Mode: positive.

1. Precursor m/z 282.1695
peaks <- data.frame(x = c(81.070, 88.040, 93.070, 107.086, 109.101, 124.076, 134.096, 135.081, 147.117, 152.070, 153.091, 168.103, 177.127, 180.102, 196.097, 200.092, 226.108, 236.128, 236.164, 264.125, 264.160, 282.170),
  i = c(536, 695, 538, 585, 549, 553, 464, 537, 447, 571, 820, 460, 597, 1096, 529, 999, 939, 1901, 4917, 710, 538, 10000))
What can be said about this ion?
Level 3: C15H23NO4 | [M+H]+ | Dainic Acid A or isomer | CC(C)=CCC=C(C)C1CNC(C(=O)O)C1CC(=O)O. tR 316 s.

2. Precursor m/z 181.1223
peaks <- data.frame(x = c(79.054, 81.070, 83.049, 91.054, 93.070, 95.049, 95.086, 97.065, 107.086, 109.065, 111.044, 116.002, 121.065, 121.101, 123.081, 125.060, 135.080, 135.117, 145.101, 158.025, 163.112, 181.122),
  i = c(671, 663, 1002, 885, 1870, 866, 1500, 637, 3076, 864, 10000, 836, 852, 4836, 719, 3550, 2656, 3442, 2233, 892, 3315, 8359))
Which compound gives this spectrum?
Formula only (level 4): C11H16O2, [M+H]+. tR 485 s.

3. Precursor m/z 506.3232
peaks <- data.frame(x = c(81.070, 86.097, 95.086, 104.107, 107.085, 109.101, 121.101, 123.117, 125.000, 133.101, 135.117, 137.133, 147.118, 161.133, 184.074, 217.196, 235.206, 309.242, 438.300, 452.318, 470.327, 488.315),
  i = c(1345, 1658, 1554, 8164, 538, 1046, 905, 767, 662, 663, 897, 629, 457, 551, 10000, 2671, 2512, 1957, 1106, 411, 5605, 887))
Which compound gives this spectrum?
Lipid: LPC 17:2 (C25H48NO7P, [M+H]+). tR 587 s.

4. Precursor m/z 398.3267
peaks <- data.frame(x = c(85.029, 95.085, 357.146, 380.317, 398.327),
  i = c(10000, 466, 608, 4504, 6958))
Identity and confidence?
Lipid: CAR 16:1 (C23H43NO4, [M+H]+). tR 613 s.

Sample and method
Source given for the study: environmental samples
MS platform: Q Exactive
Preparation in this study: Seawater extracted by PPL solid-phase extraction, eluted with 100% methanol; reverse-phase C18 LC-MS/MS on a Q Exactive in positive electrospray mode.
Latitude and longitude as deposited: 34.85 N, 121.44 W
Material: seawater dissolved organic matter
Method: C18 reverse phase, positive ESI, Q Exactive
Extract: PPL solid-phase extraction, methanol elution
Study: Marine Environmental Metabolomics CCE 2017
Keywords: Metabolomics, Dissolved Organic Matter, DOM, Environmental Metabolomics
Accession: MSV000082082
